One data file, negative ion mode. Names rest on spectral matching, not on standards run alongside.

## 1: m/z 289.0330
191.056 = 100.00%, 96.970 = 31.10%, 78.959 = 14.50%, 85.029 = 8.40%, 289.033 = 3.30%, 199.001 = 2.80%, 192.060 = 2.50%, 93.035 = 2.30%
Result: The ion is C7H14O10P-. Class: Organooxygen compounds. Confidence 1.00. Collision energy 27.5.
Peak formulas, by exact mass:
78.959: O3P-
85.029: C4H5O2-
96.970: H2O4P- loss of C7H12O6
191.056: C7H11O6- loss of H3PO4
289.033: C7H14O10P- (precursor)

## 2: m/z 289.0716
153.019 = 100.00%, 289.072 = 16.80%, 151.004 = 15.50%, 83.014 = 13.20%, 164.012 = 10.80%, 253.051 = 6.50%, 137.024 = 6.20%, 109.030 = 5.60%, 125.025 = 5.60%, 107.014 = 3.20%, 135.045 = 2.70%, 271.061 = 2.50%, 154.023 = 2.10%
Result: Likely formula C15H14O6 ([M-H]-, ion C15H13O6-). Confidence 0.99. Collision energy 27.5.
Peak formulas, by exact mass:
83.014: C4H3O2-
109.030: C6H5O2- loss of C9H8O4
125.025: C6H5O3- loss of C9H8O3
137.024: C7H5O3- loss of C8H8O3
153.019: C7H5O4- loss of C8H8O2
253.051: C15H9O4- loss of 2 H2O
289.072: C15H13O6- (precursor)

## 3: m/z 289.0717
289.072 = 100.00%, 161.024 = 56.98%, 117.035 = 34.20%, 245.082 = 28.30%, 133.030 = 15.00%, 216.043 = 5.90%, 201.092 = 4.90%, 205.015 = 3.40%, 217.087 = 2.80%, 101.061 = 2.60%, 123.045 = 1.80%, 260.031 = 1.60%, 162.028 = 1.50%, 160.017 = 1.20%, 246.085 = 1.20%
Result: Likely formula C15H14O6 ([M-H]-, ion C15H13O6-). Confidence 0.99. Collision energy 27.5.
Peak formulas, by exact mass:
117.035: C8H5O- loss of C7H8O5
133.030: C8H5O2- loss of C7H8O4
161.024: C9H5O3- loss of C6H8O3
201.092: C13H13O2- loss of C2O4
216.043: C12H8O4-•
217.087: C13H13O3- loss of C2O3
245.082: C14H13O4- loss of CO2
289.072: C15H13O6- (precursor)

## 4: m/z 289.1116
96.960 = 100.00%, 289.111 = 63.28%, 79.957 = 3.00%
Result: Likely formula C13H22O5S ([M-H]-, ion C13H21O5S-). Confidence 0.99. Collision energy 27.5.
Peak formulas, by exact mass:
96.960: HO4S- loss of C13H20O
289.111: C13H21O5S- (precursor)

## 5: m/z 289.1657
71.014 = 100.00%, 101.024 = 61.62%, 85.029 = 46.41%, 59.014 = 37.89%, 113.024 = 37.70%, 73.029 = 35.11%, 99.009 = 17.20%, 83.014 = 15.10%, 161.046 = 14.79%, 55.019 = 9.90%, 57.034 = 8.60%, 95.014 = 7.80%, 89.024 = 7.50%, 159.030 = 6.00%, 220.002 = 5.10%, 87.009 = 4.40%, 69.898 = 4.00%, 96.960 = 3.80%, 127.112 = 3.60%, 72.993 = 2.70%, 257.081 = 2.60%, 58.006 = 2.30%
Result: The ion is C14H25O6-. Confidence 1.00. Collision energy 27.5.
Peak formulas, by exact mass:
55.019: C3H3O-
57.034: C3H5O-
59.014: C2H3O2-
71.014: C3H3O2-
73.029: C3H5O2-
83.014: C4H3O2-
85.029: C4H5O2-
87.009: C3H3O3-
89.024: C3H5O3-
95.014: C5H3O2- loss of C9H22O4
99.009: C4H3O3- loss of C10H22O3
101.024: C4H5O3- loss of C10H20O3
113.024: C5H5O3- loss of C9H20O3
159.030: C6H7O5- loss of C8H18O
161.046: C6H9O5- loss of C8H16O

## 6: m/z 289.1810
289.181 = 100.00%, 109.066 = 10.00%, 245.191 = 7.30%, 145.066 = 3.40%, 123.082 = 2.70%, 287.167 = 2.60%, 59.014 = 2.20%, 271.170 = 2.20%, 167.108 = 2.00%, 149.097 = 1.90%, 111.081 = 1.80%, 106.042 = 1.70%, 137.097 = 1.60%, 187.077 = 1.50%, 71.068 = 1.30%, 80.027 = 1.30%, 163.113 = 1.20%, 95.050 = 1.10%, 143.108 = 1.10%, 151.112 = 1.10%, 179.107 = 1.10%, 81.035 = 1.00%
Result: Likely formula C18H26O3 ([M-H]-, ion C18H25O3-). Confidence 0.97. Collision energy 27.5.
Peak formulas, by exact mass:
59.014: C2H3O2-
80.027: C5H4O-•
81.035: C5H5O-
95.050: C6H7O- loss of C12H18O2
106.042: C7H6O-•
109.066: C7H9O- loss of C11H16O2
111.081: C7H11O- loss of C11H14O2
123.082: C8H11O- loss of C10H14O2
137.097: C9H13O- loss of C9H12O2
143.108: C8H15O2- loss of C10H10O
145.066: C10H9O- loss of C8H16O2
149.097: C10H13O- loss of C8H12O2
151.112: C10H15O- loss of C8H10O2
163.113: C11H15O- loss of C7H10O2
167.108: C10H15O2- loss of C8H10O
179.107: C11H15O2- loss of C7H10O
187.077: C12H11O2- loss of C6H14O
245.191: C17H25O- loss of CO2
271.170: C18H23O2- loss of H2O
289.181: C18H25O3- (precursor)

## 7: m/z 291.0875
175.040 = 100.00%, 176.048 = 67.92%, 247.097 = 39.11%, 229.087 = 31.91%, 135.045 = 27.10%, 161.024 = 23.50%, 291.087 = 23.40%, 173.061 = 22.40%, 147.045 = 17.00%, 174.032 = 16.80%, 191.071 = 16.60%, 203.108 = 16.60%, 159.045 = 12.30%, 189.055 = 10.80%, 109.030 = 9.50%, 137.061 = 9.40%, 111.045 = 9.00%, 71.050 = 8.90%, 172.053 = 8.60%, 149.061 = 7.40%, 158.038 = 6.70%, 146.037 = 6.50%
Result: Likely formula C15H16O6 ([M-H]-, ion C15H15O6-). Confidence 0.99. Collision energy 27.5.
Peak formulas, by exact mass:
71.050: C4H7O-
109.030: C6H5O2- loss of C9H10O4
111.045: C6H7O2- loss of C9H8O4
135.045: C8H7O2- loss of C7H8O4
137.061: C8H9O2- loss of C7H6O4
147.045: C9H7O2- loss of C6H8O4
149.061: C9H9O2- loss of C6H6O4
159.045: C10H7O2- loss of C5H8O4
161.024: C9H5O3- loss of C6H10O3
173.061: C11H9O2- loss of C4H6O4
174.032: C10H6O3-•
175.040: C10H7O3- loss of C5H8O3
176.048: C10H8O3-•
189.055: C11H9O3- loss of C4H6O3
191.071: C11H11O3- loss of C4H4O3
203.108: C13H15O2- loss of C2O4
229.087: C14H13O3- loss of CH2O3
247.097: C14H15O4- loss of CO2
291.087: C15H15O6- (precursor)

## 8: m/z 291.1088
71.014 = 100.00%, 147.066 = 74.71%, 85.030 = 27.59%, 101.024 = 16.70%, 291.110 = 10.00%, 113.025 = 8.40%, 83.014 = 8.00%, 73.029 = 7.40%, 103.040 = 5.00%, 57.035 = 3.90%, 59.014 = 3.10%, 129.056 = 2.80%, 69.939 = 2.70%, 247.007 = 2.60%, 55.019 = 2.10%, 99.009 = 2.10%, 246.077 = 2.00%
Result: Likely formula C12H20O8 ([M-H]-, ion C12H19O8-). Confidence 0.98. Collision energy 27.5.
Peak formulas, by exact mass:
71.014: C3H3O2-
73.029: C3H5O2-
83.014: C4H3O2-
85.030: C4H5O2-
101.024: C4H5O3- loss of C8H14O5
103.040: C4H7O3- loss of C8H12O5
113.025: C5H5O3- loss of C7H14O5
147.066: C6H11O4- loss of C6H8O4
291.110: C12H19O8- (precursor)

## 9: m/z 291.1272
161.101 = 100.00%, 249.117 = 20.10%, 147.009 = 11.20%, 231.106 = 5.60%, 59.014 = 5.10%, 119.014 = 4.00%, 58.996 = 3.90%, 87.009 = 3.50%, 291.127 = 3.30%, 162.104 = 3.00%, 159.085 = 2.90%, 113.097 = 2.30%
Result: Likely formula C13H24O5S ([M-H]-, ion C13H23O5S-). Confidence 0.96. Collision energy 27.5.
Peak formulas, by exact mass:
59.014: C2H3O2-
161.101: C8H17OS- loss of C5H6O4
231.106: C11H19O3S- loss of C2H4O2
249.117: C11H21O4S- loss of C2H2O
291.127: C13H23O5S- (precursor)

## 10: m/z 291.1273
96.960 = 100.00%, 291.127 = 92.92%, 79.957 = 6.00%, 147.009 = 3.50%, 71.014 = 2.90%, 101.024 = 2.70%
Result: Likely formula C13H24O5S ([M-H]-, ion C13H23O5S-). Confidence 0.98. Collision energy 27.5.
Peak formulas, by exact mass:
96.960: HO4S- loss of C13H22O
291.127: C13H23O5S- (precursor)

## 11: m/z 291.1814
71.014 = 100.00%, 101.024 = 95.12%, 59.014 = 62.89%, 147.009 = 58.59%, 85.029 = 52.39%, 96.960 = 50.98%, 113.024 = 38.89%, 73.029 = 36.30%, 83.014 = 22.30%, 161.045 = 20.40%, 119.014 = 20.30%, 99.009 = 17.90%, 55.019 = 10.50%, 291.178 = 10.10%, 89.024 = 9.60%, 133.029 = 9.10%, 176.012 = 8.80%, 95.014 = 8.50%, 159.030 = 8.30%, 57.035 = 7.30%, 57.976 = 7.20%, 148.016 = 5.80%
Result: Formula C14H28O6, ion [M-H]-. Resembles Octyl beta-D-glucopyranoside (CCCCCCCCOC1OC(CO)C(O)C(O)C1O) but not peak for peak; possibly an isomer. Collision energy 27.5.
Peak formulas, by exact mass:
59.014: C2H3O2-
71.014: C3H3O2-
73.029: C3H5O2-
83.014: C4H3O2-
85.029: C4H5O2-
101.024: C4H5O3- loss of C10H22O3
113.024: C5H5O3- loss of C9H22O3

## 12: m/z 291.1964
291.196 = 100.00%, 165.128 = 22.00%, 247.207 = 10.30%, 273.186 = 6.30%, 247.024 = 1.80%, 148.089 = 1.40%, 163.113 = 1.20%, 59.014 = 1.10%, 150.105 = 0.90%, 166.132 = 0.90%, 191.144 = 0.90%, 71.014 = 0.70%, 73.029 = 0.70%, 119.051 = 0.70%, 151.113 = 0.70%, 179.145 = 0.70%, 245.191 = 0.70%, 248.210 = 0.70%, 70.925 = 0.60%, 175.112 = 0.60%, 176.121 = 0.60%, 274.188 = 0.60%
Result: Likely formula C18H28O3 ([M-H]-, ion C18H27O3-). Confidence 0.98. Collision energy 27.5.
Chance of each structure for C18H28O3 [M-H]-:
8-[3-oxo-2-[(E)-pent-2-enyl]cyclopenten-1-yl]octanoic acid, CCC=CCC1=C(CCCCCCCC(=O)O)CCC1=O 0.28
10-OPDA, CCC=CCC1C=CC(=O)C1CCCCCCCC(=O)O 0.12
CCCCC=CC1CCC(=O)C1CC=CCCCC(=O)O 0.04
not listed 0.56
Peak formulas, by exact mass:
59.014: C2H3O2-
163.113: C11H15O- loss of C7H12O2
165.128: C11H17O- loss of C7H10O2
191.144: C13H19O- loss of C5H8O2
247.207: C17H27O- loss of CO2
273.186: C18H25O2- loss of H2O
291.196: C18H27O3- (precursor)

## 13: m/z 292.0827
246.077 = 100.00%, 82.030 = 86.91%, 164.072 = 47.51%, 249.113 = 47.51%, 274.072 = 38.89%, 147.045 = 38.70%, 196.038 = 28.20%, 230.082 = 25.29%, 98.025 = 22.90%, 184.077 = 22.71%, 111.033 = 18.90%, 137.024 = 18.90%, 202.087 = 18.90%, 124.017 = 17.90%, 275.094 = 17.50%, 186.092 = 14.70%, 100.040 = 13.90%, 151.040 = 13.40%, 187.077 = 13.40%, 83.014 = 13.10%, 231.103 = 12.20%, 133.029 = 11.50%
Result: The ion is C14H14NO6-. Confidence 1.00. Collision energy 27.5.
Peak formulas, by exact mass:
82.030: C4H4NO-
83.014: C4H3O2-
98.025: C4H4NO2- loss of C10H10O4
100.040: C4H6NO2- loss of C10H8O4
111.033: C5H5NO2-•
124.017: C6H4O3-•
133.029: C8H5O2- loss of C6H9NO4
137.024: C7H5O3- loss of C7H9NO3
147.045: C9H7O2- loss of C5H7NO4
151.040: C8H7O3- loss of C6H7NO3
164.072: C9H10NO2- loss of C5H4O4
184.077: C12H10NO- loss of C2H4O5
186.092: C12H12NO- loss of C2H2O5
187.077: C12H11O2- loss of C2H3NO4
196.038: C9H8O5-•
202.087: C12H12NO2- loss of C2H2O4
246.077: C13H12NO4- loss of CH2O2

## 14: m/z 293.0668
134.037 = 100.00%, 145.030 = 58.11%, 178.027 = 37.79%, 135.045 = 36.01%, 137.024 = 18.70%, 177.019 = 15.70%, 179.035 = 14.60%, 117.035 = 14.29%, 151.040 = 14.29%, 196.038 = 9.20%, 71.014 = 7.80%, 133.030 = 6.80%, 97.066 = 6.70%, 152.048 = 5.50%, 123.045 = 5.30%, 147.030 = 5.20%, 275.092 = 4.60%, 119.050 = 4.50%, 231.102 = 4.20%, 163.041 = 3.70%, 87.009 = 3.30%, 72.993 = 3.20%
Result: Likely formula C14H14O7 ([M-H]-, ion C14H13O7-). Confidence 0.99. Collision energy 27.5.
Peak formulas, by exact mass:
71.014: C3H3O2-
97.066: C6H9O- loss of C8H4O6
117.035: C8H5O- loss of C6H8O6
119.050: C8H7O- loss of C6H6O6
123.045: C7H7O2- loss of C7H6O5
133.030: C8H5O2- loss of C6H8O5
134.037: C8H6O2-•
135.045: C8H7O2- loss of C6H6O5
137.024: C7H5O3- loss of C7H8O4
145.030: C9H5O2- loss of C5H8O5
147.030: C5H7O5- loss of C9H6O2
151.040: C8H7O3- loss of C6H6O4
177.019: C9H5O4- loss of C5H8O3
178.027: C9H6O4-•
179.035: C9H7O4- loss of C5H6O3

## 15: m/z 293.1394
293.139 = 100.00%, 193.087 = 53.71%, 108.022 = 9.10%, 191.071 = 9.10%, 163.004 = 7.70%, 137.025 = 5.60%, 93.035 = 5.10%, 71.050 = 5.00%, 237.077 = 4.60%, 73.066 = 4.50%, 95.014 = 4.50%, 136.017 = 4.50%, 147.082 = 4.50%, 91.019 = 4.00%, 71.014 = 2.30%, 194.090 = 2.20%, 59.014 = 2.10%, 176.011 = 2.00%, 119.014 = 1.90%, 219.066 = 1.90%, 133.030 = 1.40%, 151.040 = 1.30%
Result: Likely formula C16H22O5 ([M-H]-, ion C16H21O5-). Confidence 1.00. Collision energy 27.5.
Chance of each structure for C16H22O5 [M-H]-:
CC(C)COC(=O)c1cccc(O)c1C(=O)OCC(C)C (in silico) 0.07
dibutyl 3-hydroxybenzene-1,2-dicarboxylate, CCCCOC(=O)c1cccc(O)c1C(=O)OCCCC (in silico) 0.07
not listed 0.86
Peak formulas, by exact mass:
71.014: C3H3O2-
71.050: C4H7O-
73.066: C4H9O-
93.035: C6H5O-
95.014: C5H3O2- loss of C11H18O3
108.022: C6H4O2-•
137.025: C7H5O3- loss of C9H16O2
147.082: C10H11O- loss of C6H10O4
191.071: C11H11O3- loss of C5H10O2
193.087: C11H13O3- loss of C5H8O2
237.077: C12H13O5- loss of C4H8
293.139: C16H21O5- (precursor)

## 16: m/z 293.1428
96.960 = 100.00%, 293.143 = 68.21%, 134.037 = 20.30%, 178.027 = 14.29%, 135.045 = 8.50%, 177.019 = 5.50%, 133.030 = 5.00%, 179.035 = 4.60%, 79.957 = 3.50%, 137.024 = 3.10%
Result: Likely formula C13H26O5S ([M-H]-, ion C13H25O5S-). Confidence 0.99. Collision energy 27.5.
Peak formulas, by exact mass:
96.960: HO4S- loss of C13H24O
133.030: C8H5O2- loss of C5H20O3S
134.037: C8H6O2-•
135.045: C8H7O2- loss of C5H18O3S
293.143: C13H25O5S- (precursor)

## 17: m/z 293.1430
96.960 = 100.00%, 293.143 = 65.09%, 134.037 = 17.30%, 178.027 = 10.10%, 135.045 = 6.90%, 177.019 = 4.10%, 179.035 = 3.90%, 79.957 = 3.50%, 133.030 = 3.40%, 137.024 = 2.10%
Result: Likely formula C13H26O5S ([M-H]-, ion C13H25O5S-). Confidence 0.99. Collision energy 27.5.
Peak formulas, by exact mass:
96.960: HO4S- loss of C13H24O
134.037: C8H6O2-•
135.045: C8H7O2- loss of C5H18O3S
293.143: C13H25O5S- (precursor)

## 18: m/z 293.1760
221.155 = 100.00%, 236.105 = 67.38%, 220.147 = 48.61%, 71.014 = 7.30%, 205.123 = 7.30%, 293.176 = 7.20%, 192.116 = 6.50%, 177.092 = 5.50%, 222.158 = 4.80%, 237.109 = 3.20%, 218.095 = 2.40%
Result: No annotation. Collision energy 27.5.

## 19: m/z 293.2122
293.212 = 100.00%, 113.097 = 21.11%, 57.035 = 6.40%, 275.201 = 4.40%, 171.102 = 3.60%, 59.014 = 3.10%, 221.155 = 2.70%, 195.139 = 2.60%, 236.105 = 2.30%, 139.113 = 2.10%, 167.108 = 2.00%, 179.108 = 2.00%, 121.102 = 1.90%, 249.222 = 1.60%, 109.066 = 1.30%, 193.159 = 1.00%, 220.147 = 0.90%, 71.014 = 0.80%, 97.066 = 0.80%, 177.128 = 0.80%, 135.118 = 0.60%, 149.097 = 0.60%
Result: Level 3: C18H30O3 | [M-H]- | FA 18:3;O or isomer. The places of the oxygens and of any double bond are not determined. Collision energy 27.5.
Peak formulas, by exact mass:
57.035: C3H5O-
59.014: C2H3O2-
109.066: C7H9O- loss of C11H20O2
113.097: C7H13O- loss of C11H16O2
135.118: C10H15- loss of C8H14O3
139.113: C9H15O- loss of C9H14O2
167.108: C10H15O2- loss of C8H14O
177.128: C12H17O- loss of C6H12O2
179.108: C11H15O2- loss of C7H14O
195.139: C12H19O2- loss of C6H10O
221.155: C14H21O2- loss of C4H8O
249.222: C17H29O- loss of CO2
275.201: C18H27O2- loss of H2O
293.212: C18H29O3- (precursor)

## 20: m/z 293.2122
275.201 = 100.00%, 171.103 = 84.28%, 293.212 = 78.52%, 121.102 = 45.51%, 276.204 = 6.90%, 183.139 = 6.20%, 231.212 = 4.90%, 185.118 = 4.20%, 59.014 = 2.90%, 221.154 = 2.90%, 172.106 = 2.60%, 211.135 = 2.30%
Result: C18H30O3, seen as [M-H]-: FA 18:3;O. The places of the oxygens and of any double bond are not determined. Collision energy 27.5.
Peak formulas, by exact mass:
59.014: C2H3O2-
121.102: C9H13- loss of C9H16O3
171.103: C9H15O3- loss of C9H14
185.118: C10H17O3- loss of C8H12
231.212: C17H27- loss of CH2O3
275.201: C18H27O2- loss of H2O
293.212: C18H29O3- (precursor)

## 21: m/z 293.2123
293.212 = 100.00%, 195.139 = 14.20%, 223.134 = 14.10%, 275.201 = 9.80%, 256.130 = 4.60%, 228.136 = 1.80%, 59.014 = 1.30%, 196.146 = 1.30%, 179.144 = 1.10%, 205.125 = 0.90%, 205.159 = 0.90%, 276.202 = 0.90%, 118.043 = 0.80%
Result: [M-H]- of FA 18:3;O, C18H30O3; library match, given at the level the spectrum supports. Collision energy 27.5.
Peak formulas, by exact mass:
59.014: C2H3O2-
179.144: C12H19O- loss of C6H10O2
195.139: C12H19O2- loss of C6H10O
223.134: C13H19O3- loss of C5H10
293.212: C18H29O3- (precursor)

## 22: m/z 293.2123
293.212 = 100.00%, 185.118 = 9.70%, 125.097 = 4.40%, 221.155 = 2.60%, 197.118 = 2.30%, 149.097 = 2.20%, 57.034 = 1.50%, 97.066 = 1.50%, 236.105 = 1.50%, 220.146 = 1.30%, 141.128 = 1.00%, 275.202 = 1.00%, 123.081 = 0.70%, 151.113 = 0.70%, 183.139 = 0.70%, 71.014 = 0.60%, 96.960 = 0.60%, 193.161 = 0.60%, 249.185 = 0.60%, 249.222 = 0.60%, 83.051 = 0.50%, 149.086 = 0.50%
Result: The ion is C18H29O3-. Class: Fatty Acyls. Confidence 1.00. Collision energy 27.5.
Peak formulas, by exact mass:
57.034: C3H5O-
71.014: C3H3O2-
83.051: C5H7O-
97.066: C6H9O- loss of C12H20O2
123.081: C8H11O- loss of C10H18O2
125.097: C8H13O- loss of C10H16O2
141.128: C9H17O- loss of C9H12O2
149.097: C10H13O- loss of C8H16O2
151.113: C10H15O- loss of C8H14O2
183.139: C11H19O2- loss of C7H10O
185.118: C10H17O3- loss of C8H12
193.161: C13H21O- loss of C5H8O2
197.118: C11H17O3- loss of C7H12
221.155: C14H21O2- loss of C4H8O
249.222: C17H29O- loss of CO2
275.202: C18H27O2- loss of H2O
293.212: C18H29O3- (precursor)

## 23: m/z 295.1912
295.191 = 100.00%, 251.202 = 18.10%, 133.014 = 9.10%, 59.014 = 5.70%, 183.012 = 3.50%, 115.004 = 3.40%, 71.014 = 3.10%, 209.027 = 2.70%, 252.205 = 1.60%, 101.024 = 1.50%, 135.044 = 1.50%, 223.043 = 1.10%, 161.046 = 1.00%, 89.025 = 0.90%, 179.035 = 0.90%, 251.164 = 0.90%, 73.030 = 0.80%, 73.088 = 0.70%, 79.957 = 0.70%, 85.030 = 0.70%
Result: The ion is C17H27O4-. Confidence 0.92. Collision energy 27.5.
Chance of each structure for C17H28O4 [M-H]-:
4-methylidene-5-oxo-2-undecyloxolane-3-carboxylic acid, C=C1C(=O)OC(CCCCCCCCCCC)C1C(=O)O 0.13
3-(1-hydroxypropylidene)-6-nonyloxane-2,4-dione, CCCCCCCCCC1CC(=O)C(=C(O)CC)C(=O)O1 0.05
Acarenoic acid, C=C1C(=O)OC(CCCCCCCCCC)CC1C(=O)O 0.03
not listed 0.79
Peak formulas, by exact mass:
59.014: C2H3O2-
71.014: C3H3O2-
73.030: C3H5O2-
89.025: C3H5O3-
101.024: C4H5O3- loss of C13H22O
115.004: C4H3O4- loss of C13H24
251.202: C16H27O2- loss of CO2
295.191: C17H27O4- (precursor)

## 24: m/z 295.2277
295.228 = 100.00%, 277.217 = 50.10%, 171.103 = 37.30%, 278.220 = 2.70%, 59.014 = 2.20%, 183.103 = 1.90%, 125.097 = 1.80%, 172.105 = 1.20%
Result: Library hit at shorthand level: FA 18:2;O | C18H32O3 | [M-H]-. The places of the oxygens and of any double bond are not determined. Collision energy 27.5.
Peak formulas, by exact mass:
59.014: C2H3O2-
125.097: C8H13O- loss of C10H18O2
171.103: C9H15O3- loss of C9H16
277.217: C18H29O2- loss of H2O
295.228: C18H31O3- (precursor)

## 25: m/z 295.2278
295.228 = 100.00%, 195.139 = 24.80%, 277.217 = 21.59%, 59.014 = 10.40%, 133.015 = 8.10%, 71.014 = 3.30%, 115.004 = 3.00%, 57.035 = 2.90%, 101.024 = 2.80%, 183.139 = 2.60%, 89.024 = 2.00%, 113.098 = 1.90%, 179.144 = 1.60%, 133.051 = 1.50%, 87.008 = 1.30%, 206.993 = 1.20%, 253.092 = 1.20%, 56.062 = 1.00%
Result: The ion is C18H31O3-. Confidence 1.00. Collision energy 27.5.
Peak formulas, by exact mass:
57.035: C3H5O-
59.014: C2H3O2-
71.014: C3H3O2-
87.008: C3H3O3-
89.024: C3H5O3-
101.024: C4H5O3- loss of C14H26
113.098: C7H13O- loss of C11H18O2
179.144: C12H19O- loss of C6H12O2
183.139: C11H19O2- loss of C7H12O
195.139: C12H19O2- loss of C6H12O
277.217: C18H29O2- loss of H2O
295.228: C18H31O3- (precursor)

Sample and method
Species named by the depositors: Adiantum capillus-veneris
Instrument: Q Exactive
Study: Reference metabolome of Adiantum capillus-veneris, several tissues, redundant spectra removed
